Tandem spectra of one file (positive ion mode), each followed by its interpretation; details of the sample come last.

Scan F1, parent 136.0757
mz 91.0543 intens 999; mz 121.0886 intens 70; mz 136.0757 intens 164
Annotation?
Ion formula C8H10NO+; adduct and structure open. RT = 1.1 min.
Annotated peaks: m/z 91.0543 C7H7+ | m/z 136.0757 C8H10NO+ (precursor)

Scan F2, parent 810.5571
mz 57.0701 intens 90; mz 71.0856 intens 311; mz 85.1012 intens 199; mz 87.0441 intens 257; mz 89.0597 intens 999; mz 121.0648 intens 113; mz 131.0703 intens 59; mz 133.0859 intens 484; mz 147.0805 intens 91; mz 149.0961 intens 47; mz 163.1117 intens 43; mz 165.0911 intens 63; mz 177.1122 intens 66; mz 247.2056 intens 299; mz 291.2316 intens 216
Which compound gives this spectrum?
Ion C41H80NO14+, likely [M+NH4]+ of C41H76O14; structure open. RT = 1.1 min.
Possible structures for C41H76O14 [M+NH4]+ (probability): CCCCCCCCCc1ccc(OCCOCCOCCOCCOCCOCCOCCOCCOCCOCCOCCOCCOCCO)cc1 (46%) | CCCCCCC(C)(C)c1ccc(OCCOCCOCCOCCOCCOCCOCCOCCOCCOCCOCCOCCOCCO)cc1 (7%) | CCC(C)CCC(CC)c1ccc(OCCOCCOCCOCCOCCOCCOCCOCCOCCOCCOCCOCCOCCO)cc1 (5%) | CCCCCC(C)(CC)c1ccc(OCCOCCOCCOCCOCCOCCOCCOCCOCCOCCOCCOCCOCCO)cc1 (4%) | something else (38%)
Annotated peaks: m/z 57.0701 C4H9+ | m/z 71.0856 C5H11+ | m/z 85.1012 C6H13+ | m/z 87.0441 C4H7O2+ | m/z 89.0597 C4H9O2+ | m/z 121.0648 C8H9O+ | m/z 131.0703 C6H11O3+ | m/z 133.0859 C6H13O3+ | m/z 147.0805 C10H11O+ | m/z 149.0961 C10H13O+ | m/z 163.1117 C11H15O+ | m/z 165.0911 C10H13O2+ | m/z 177.1122 C8H17O4+ | m/z 247.2056 C17H27O+ | m/z 291.2316 C19H31O2+

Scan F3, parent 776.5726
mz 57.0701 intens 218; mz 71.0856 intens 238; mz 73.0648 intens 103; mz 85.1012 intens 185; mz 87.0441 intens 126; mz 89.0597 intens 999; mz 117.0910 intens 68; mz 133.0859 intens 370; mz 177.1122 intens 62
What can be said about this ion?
Ion C38H82NO14+, likely [M+NH4]+ of C38H78O14; structure open. Class: Organooxygen compounds. RT = 1.1 min.
Possible structures for C38H78O14 [M+NH4]+ (probability): CCCCCCCCCCCCOCCOCCOCCOCCOCCOCCOCCOCCOCCOCCOCCOCCOCCO (47%) | something else (53%)
Annotated peaks: m/z 57.0701 C4H9+ | m/z 71.0856 C5H11+ | m/z 73.0648 C4H9O+ | m/z 85.1012 C6H13+ | m/z 87.0441 C4H7O2+ | m/z 89.0597 C4H9O2+ | m/z 117.0910 C6H13O2+ | m/z 133.0859 C6H13O3+ | m/z 177.1122 C8H17O4+

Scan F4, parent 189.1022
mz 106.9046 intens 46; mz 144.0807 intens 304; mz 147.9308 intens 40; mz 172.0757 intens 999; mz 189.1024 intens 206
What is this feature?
Ion C11H13N2O+, likely [M+H]+ of C11H12N2O; structure open. RT = 1.2 min.
Annotated peaks: m/z 144.0807 C10H10N+ | m/z 172.0757 C11H10NO+ | m/z 189.1024 C11H13N2O+ (precursor)

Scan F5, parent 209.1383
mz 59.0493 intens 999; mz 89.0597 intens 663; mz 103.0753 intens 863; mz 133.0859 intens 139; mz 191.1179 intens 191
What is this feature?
Ion formula C9H21O5+; adduct and structure open. Class: Organooxygen compounds. RT = 1.2 min.
Annotated peaks: m/z 59.0493 C3H7O+ | m/z 89.0597 C4H9O2+ | m/z 103.0753 C5H11O2+ | m/z 133.0859 C6H13O3+

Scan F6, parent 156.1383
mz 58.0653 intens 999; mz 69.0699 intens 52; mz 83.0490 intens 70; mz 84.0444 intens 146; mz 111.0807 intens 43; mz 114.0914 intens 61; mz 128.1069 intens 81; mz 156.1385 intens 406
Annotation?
Ion formula C9H18NO+; adduct and structure open. Possibly formed in the source. RT = 1.2 min.
Annotated peaks: m/z 58.0653 C3H8N+ | m/z 69.0699 C5H9+ | m/z 83.0490 C5H7O+ | m/z 84.0444 C4H6NO+ | m/z 111.0807 C7H11O+ | m/z 114.0914 C6H12NO+ | m/z 128.1069 C7H14NO+ | m/z 156.1385 C9H18NO+ (precursor)

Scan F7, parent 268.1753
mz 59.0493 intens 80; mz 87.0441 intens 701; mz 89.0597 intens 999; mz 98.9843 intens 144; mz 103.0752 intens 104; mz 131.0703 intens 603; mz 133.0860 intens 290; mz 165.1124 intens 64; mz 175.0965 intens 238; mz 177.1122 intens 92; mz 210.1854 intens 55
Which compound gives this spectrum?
Ion C11H26NO6+, likely [M+NH4]+ of C11H22O6; structure open. RT = 1.2 min.
Possible structures for C11H22O6 [M+NH4]+ (probability): COCCOCCOCCOCCOCC=O (22%) | methyl 3-[2-[2-(2-methoxyethoxy)ethoxy]ethoxy]propanoate, COCCOCCOCCOCCC(=O)OC (14%) | something else (64%)
Annotated peaks: m/z 59.0493 C3H7O+ | m/z 87.0441 C4H7O2+ | m/z 89.0597 C4H9O2+ | m/z 103.0752 C5H11O2+ | m/z 131.0703 C6H11O3+ | m/z 133.0860 C6H13O3+ | m/z 165.1124 C7H17O4+ | m/z 175.0965 C8H15O4+ | m/z 177.1122 C8H17O4+

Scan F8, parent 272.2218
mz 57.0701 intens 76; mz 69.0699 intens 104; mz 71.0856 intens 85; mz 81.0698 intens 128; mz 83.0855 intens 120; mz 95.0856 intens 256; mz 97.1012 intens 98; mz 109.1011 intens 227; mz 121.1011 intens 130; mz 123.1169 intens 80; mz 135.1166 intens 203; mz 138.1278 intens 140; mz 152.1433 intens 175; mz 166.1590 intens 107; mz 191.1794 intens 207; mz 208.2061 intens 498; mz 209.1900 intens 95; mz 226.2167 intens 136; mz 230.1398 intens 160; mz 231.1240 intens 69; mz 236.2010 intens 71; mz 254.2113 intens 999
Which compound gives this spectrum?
Ion C15H30NO3+, likely [M+H]+ of C15H29NO3; structure open. RT = 1.2 min.
Possible structures for C15H29NO3 [M+H]+ (probability): 15-amino-15-oxopentadecanoic acid, NC(=O)CCCCCCCCCCCCCC(=O)O (in silico) (16%) | something else (84%)
Annotated peaks: m/z 57.0701 C4H9+ | m/z 69.0699 C5H9+ | m/z 71.0856 C5H11+ | m/z 81.0698 C6H9+ | m/z 83.0855 C6H11+ | m/z 95.0856 C7H11+ | m/z 97.1012 C7H13+ | m/z 109.1011 C8H13+ | m/z 121.1011 C9H13+ | m/z 123.1169 C9H15+ | m/z 135.1166 C10H15+ | m/z 138.1278 C9H16N+ | m/z 152.1433 C10H18N+ | m/z 166.1590 C11H20N+ | m/z 191.1794 C14H23+ | m/z 208.2061 C14H26N+ | m/z 209.1900 C14H25O+ | m/z 226.2167 C14H28NO+ | m/z 236.2010 C15H26NO+ | m/z 254.2113 C15H28NO2+

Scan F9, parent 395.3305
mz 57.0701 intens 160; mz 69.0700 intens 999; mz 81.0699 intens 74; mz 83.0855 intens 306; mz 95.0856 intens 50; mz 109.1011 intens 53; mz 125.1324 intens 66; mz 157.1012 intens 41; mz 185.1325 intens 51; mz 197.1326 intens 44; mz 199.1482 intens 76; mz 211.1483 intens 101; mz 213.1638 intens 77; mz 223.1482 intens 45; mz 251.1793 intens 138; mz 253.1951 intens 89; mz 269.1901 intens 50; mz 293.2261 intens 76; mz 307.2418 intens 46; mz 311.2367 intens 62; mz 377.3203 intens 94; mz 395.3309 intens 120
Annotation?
Ion C28H43O+, likely [M+H]+ of C28H42O; structure open. Class: Steroids and steroid derivatives. RT = 1.2 min.
Possible structures (probability): CC(C)C(C)C=CC(C)C1CC=C2C3=C(CCC21C)C1(C)CCC(O)CC1=CC3 as [M+H]+ (34%) | Cerevisterol, CC(C)C(C)C=CC(C)C1CCC2C3=CC(O)C4(O)CC(O)CCC4(C)C3CCC21C as [M+H-2H2O]+ (14%) | something else (52%)
Annotated peaks: m/z 57.0701 C4H9+ | m/z 69.0700 C5H9+ | m/z 81.0699 C6H9+ | m/z 83.0855 C6H11+ | m/z 95.0856 C7H11+ | m/z 109.1011 C8H13+ | m/z 125.1324 C9H17+ | m/z 157.1012 C12H13+ | m/z 185.1325 C14H17+ | m/z 197.1326 C15H17+ | m/z 199.1482 C15H19+ | m/z 211.1483 C16H19+ | m/z 213.1638 C16H21+ | m/z 223.1482 C17H19+ | m/z 251.1793 C19H23+ | m/z 253.1951 C19H25+ | m/z 269.1901 C19H25O+ | m/z 293.2261 C22H29+ | m/z 307.2418 C23H31+ | m/z 311.2367 C22H31O+ | m/z 377.3203 C28H41+ | m/z 395.3309 C28H43O+ (precursor)

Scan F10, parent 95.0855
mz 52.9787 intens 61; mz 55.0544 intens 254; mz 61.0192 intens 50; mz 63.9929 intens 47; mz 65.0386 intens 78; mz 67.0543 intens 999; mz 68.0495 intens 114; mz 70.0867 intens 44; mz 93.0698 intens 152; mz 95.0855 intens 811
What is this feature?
Ion formula C7H11+; adduct and structure open. RT = 1.2 min.
Annotated peaks: m/z 55.0544 C4H7+ | m/z 65.0386 C5H5+ | m/z 67.0543 C5H7+ | m/z 95.0855 C7H11+ (precursor)

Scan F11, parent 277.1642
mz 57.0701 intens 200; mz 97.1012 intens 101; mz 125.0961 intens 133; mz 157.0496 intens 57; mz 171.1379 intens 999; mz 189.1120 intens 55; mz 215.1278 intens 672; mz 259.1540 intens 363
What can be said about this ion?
Ion C13H25O6+, likely [M+H]+ of C13H24O6; structure open. RT = 1.2 min.
Possible structures for C13H24O6 [M+H]+ (probability): bis(2-hydroxyethyl) nonanedioate, O=C(CCCCCCCC(=O)OCCO)OCCO (28%) | 9-[2-(2-hydroxyethoxy)ethoxy]-9-oxononanoic acid, O=C(O)CCCCCCCC(=O)OCCOCCO (9%) | bis(2-hydroxyethyl) 2-ethyl-3-propylbutanedioate, CCCC(C(=O)OCCO)C(CC)C(=O)OCCO (3%) | something else (60%)
Annotated peaks: m/z 57.0701 C4H9+ | m/z 97.1012 C7H13+ | m/z 125.0961 C8H13O+ | m/z 171.1379 C10H19O2+ | m/z 189.1120 C9H17O4+ | m/z 215.1278 C11H19O4+ | m/z 259.1540 C13H23O5+

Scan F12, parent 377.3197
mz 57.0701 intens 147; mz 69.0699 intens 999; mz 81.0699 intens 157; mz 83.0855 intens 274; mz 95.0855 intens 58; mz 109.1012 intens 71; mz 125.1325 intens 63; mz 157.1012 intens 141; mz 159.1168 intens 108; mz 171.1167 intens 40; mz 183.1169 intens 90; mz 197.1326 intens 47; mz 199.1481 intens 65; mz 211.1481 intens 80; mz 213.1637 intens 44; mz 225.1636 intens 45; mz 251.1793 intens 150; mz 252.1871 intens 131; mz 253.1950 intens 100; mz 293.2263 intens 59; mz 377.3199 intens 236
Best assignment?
Ion formula C28H41+; adduct and structure open. RT = 1.2 min.
Annotated peaks: m/z 57.0701 C4H9+ | m/z 69.0699 C5H9+ | m/z 81.0699 C6H9+ | m/z 83.0855 C6H11+ | m/z 95.0855 C7H11+ | m/z 109.1012 C8H13+ | m/z 125.1325 C9H17+ | m/z 157.1012 C12H13+ | m/z 159.1168 C12H15+ | m/z 171.1167 C13H15+ | m/z 183.1169 C14H15+ | m/z 197.1326 C15H17+ | m/z 199.1481 C15H19+ | m/z 211.1481 C16H19+ | m/z 213.1637 C16H21+ | m/z 225.1636 C17H21+ | m/z 251.1793 C19H23+ | m/z 252.1871 C19H24+• | m/z 253.1950 C19H25+ | m/z 293.2263 C22H29+ | m/z 377.3199 C28H41+ (precursor)

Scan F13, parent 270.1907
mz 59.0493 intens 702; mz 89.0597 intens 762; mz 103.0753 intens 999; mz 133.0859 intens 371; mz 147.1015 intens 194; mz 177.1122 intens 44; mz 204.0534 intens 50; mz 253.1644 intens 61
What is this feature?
[M+NH4]+ of C11H24O6: 2,5,8,11,14-Pentaoxahexadecan-16-ol, COCCOCCOCCOCCOCCO. Class: Organooxygen compounds. RT = 1.2 min.
Possible structures for C11H24O6 [M+NH4]+ (probability): 2,5,8,11,14-Pentaoxahexadecan-16-ol, COCCOCCOCCOCCOCCO (91%) | something else (9%)
Annotated peaks: m/z 59.0493 C3H7O+ | m/z 89.0597 C4H9O2+ | m/z 103.0753 C5H11O2+ (*CCOCCOC) | m/z 133.0859 C6H13O3+ | m/z 147.1015 C7H15O3+ (*CCOCCOCCOC) | m/z 177.1122 C8H17O4+ | m/z 253.1644 C11H25O6+

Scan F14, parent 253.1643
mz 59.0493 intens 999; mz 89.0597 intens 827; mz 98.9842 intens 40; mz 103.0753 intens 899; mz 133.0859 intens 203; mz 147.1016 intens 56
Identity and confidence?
[M+H]+, C11H24O6, COCCOCCOCCOCCOCCO, 2,5,8,11,14-Pentaoxahexadecan-16-ol [level 2]. Belongs to Organic oxygen compounds > Organooxygen compounds. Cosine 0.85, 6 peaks. RT = 1.2 min.
Annotated peaks: m/z 59.0493 C3H7O+ | m/z 89.0597 C4H9O2+ | m/z 103.0753 C5H11O2+ (*CCOCCOC) | m/z 133.0859 C6H13O3+ | m/z 147.1016 C7H15O3+ (*CCOCCOCCOC)

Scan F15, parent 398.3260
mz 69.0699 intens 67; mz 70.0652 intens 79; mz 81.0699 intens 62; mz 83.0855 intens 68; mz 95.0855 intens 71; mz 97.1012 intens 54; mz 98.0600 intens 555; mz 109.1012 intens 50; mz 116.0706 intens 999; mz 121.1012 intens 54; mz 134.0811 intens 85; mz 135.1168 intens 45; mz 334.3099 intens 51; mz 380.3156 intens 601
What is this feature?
Ion formula C23H44NO4+; adduct and structure open. RT = 1.2 min.
Annotated peaks: m/z 69.0699 C5H9+ | m/z 70.0652 C4H8N+ | m/z 81.0699 C6H9+ | m/z 83.0855 C6H11+ | m/z 95.0855 C7H11+ | m/z 97.1012 C7H13+ | m/z 98.0600 C5H8NO+ | m/z 109.1012 C8H13+ | m/z 116.0706 C5H10NO2+ | m/z 121.1012 C9H13+ | m/z 134.0811 C5H12NO3+ | m/z 135.1168 C10H15+ | m/z 334.3099 C22H40NO+ | m/z 380.3156 C23H42NO3+

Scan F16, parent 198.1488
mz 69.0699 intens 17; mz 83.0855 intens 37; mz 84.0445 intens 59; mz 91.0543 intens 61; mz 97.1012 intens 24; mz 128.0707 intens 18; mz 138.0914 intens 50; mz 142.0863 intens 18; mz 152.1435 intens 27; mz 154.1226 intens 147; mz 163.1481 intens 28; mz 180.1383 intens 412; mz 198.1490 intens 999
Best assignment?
Ion formula C11H20NO2+; adduct and structure open. RT = 1.3 min.
Annotated peaks: m/z 69.0699 C5H9+ | m/z 83.0855 C6H11+ | m/z 84.0445 C4H6NO+ | m/z 91.0543 C7H7+ | m/z 97.1012 C7H13+ | m/z 128.0707 C6H10NO2+ | m/z 138.0914 C8H12NO+ | m/z 142.0863 C7H12NO2+ | m/z 152.1435 C10H18N+ | m/z 154.1226 C9H16NO+ | m/z 180.1383 C11H18NO+ | m/z 198.1490 C11H20NO2+ (precursor)

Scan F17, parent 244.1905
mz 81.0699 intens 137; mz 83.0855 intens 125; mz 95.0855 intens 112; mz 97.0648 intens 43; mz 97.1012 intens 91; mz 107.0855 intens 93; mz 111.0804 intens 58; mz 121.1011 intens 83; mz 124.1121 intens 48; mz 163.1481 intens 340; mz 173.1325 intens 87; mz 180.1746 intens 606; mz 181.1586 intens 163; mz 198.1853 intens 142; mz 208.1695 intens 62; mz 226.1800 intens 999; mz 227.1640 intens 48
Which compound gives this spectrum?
Ion C13H26NO3+, likely [M+H]+ of C13H25NO3; structure open. Class: Fatty Acyls. RT = 1.3 min.
Possible structures for C13H25NO3 [M+H]+ (probability): 13-amino-13-oxotridecanoic acid, NC(=O)CCCCCCCCCCCC(=O)O (in silico) (21%) | something else (79%)
Annotated peaks: m/z 81.0699 C6H9+ | m/z 83.0855 C6H11+ | m/z 95.0855 C7H11+ | m/z 97.0648 C6H9O+ | m/z 97.1012 C7H13+ | m/z 107.0855 C8H11+ | m/z 111.0804 C7H11O+ | m/z 121.1011 C9H13+ | m/z 124.1121 C8H14N+ | m/z 163.1481 C12H19+ | m/z 173.1325 C13H17+ | m/z 180.1746 C12H22N+ | m/z 181.1586 C12H21O+ | m/z 198.1853 C12H24NO+ | m/z 208.1695 C13H22NO+ | m/z 226.1800 C13H24NO2+ | m/z 227.1640 C13H23O3+

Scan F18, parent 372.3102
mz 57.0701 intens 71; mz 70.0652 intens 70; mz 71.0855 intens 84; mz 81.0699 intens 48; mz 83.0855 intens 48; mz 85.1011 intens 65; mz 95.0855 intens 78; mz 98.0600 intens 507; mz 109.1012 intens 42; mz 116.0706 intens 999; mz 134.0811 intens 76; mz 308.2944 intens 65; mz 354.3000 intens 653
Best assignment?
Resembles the [M+H]+ spectrum of 3-hydroxyheptadecanoyl proline (CCCCCCCCCCCCCCC(O)CC(=O)N1CCCC1C(=O)O, m/z 384.3108); the precursor differs by -C. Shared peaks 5, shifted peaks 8. Likely C21H41NO4, observed as [M+H]+. The formula is firmer than the structure. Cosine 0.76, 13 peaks. RT = 1.3 min.
Annotated peaks: m/z 57.0701 C4H9+ | m/z 70.0652 C4H8N+ | m/z 71.0855 C5H11+ | m/z 81.0699 C6H9+ | m/z 83.0855 C6H11+ | m/z 85.1011 C6H13+ | m/z 95.0855 C7H11+ | m/z 109.1012 C8H13+ | m/z 116.0706 C5H10NO2+ | m/z 308.2944 C20H38NO+ | m/z 354.3000 C21H40NO3+

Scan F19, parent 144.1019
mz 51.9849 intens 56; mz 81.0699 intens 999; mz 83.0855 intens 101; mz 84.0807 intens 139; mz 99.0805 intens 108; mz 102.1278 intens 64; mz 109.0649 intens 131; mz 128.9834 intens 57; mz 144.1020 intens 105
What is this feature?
Ion formula C7H14NO2+; adduct and structure open. RT = 1.3 min.
Annotated peaks: m/z 81.0699 C6H9+ | m/z 83.0855 C6H11+ | m/z 84.0807 C5H10N+ | m/z 99.0805 C6H11O+ | m/z 109.0649 C7H9O+ | m/z 144.1020 C7H14NO2+ (precursor)

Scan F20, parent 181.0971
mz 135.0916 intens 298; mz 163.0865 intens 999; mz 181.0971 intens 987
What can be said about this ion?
Ion formula C9H13N2O2+; adduct and structure open. RT = 1.3 min.
Annotated peaks: m/z 135.0916 C8H11N2+ | m/z 163.0865 C9H11N2O+ | m/z 181.0971 C9H13N2O2+ (precursor)

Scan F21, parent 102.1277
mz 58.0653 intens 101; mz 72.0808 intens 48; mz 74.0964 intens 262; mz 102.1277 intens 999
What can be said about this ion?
Ion C6H16N+, likely [M+H]+ of C6H15N; structure open. RT = 1.3 min.
Possible structures for C6H15N [M+H]+ (probability): Triethylamine, CCN(CC)CC (45%) | something else (55%)
Annotated peaks: m/z 58.0653 C3H8N+ | m/z 72.0808 C4H10N+ | m/z 74.0964 C4H12N+ | m/z 102.1277 C6H16N+ (precursor)

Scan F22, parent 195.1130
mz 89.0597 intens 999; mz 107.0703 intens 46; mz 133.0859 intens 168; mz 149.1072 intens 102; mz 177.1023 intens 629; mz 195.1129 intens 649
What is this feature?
Ion C10H15N2O2+, likely [M+H]+ of C10H14N2O2; structure open. RT = 1.3 min.
Annotated peaks: m/z 149.1072 C9H13N2+ | m/z 177.1023 C10H13N2O+ | m/z 195.1129 C10H15N2O2+ (precursor)

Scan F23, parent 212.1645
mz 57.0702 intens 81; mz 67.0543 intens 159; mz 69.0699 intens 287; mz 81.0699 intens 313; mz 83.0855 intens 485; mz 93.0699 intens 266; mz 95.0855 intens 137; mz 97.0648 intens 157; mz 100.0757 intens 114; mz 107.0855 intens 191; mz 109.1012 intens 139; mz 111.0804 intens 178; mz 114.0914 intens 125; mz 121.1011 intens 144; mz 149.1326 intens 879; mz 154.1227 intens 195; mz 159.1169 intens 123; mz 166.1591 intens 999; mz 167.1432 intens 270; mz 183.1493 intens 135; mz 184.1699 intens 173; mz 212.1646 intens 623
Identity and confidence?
Ion formula C12H22NO2+; adduct and structure open. RT = 1.3 min.
Annotated peaks: m/z 57.0702 C4H9+ | m/z 67.0543 C5H7+ | m/z 69.0699 C5H9+ | m/z 81.0699 C6H9+ | m/z 83.0855 C6H11+ | m/z 93.0699 C7H9+ | m/z 95.0855 C7H11+ | m/z 97.0648 C6H9O+ | m/z 100.0757 C5H10NO+ | m/z 107.0855 C8H11+ | m/z 109.1012 C8H13+ | m/z 111.0804 C7H11O+ | m/z 114.0914 C6H12NO+ | m/z 121.1011 C9H13+ | m/z 149.1326 C11H17+ | m/z 154.1227 C9H16NO+ | m/z 159.1169 C12H15+ | m/z 166.1591 C11H20N+ | m/z 167.1432 C11H19O+ | m/z 184.1699 C11H22NO+ | m/z 212.1646 C12H22NO2+ (precursor)

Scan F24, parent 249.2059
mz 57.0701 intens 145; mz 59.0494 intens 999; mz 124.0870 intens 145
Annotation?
Ion C13H29O4+, likely [M+H]+ of C13H28O4; structure open. Class: Organooxygen compounds. RT = 1.3 min.
Possible structures for C13H28O4 [M+H]+ (probability): Tri(propylene glycol) butyl ether, CCCCOCC(C)OCC(C)OCC(C)O (11%) | 2-[2-(2-butoxypropoxy)propoxy]propan-1-ol, CCCCOC(C)COC(C)COC(C)CO (4%) | 3-[3-(3-butoxypropoxy)propoxy]propan-1-ol, CCCCOCCCOCCCOCCCO (3%) | something else (82%)
Annotated peaks: m/z 57.0701 C4H9+ | m/z 59.0494 C3H7O+

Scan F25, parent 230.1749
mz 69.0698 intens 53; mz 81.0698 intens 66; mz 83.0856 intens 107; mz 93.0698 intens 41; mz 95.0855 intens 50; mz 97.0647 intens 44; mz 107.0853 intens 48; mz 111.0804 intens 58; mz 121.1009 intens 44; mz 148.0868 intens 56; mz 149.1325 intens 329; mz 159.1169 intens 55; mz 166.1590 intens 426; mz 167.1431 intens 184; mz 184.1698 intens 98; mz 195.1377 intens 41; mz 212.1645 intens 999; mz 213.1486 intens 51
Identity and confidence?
Ion C12H24NO3+, likely [M+H]+ of C12H23NO3; structure open. Class: Fatty Acyls. RT = 1.3 min.
Possible structures for C12H23NO3 [M+H]+ (probability): 12-amino-12-oxododecanoic acid, NC(=O)CCCCCCCCCCC(=O)O (in silico) (21%) | something else (79%)
Annotated peaks: m/z 69.0698 C5H9+ | m/z 81.0698 C6H9+ | m/z 83.0856 C6H11+ | m/z 93.0698 C7H9+ | m/z 95.0855 C7H11+ | m/z 97.0647 C6H9O+ | m/z 107.0853 C8H11+ | m/z 111.0804 C7H11O+ | m/z 121.1009 C9H13+ | m/z 149.1325 C11H17+ | m/z 159.1169 C12H15+ | m/z 166.1590 C11H20N+ | m/z 167.1431 C11H19O+ | m/z 184.1698 C11H22NO+ | m/z 195.1377 C12H19O2+ | m/z 212.1645 C12H22NO2+ | m/z 213.1486 C12H21O3+

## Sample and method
Organism or sample type: Komagataella phaffii
Acquired on: Q Exactive HF
Method: HILIC BEH Amide, positive mode, Q Exactive HF, ddMS2
Study: Komagataella phaffii metabolites BEH Amide 10mM HCOONH4 17min
Keywords: yeast, HILIC, metabolites
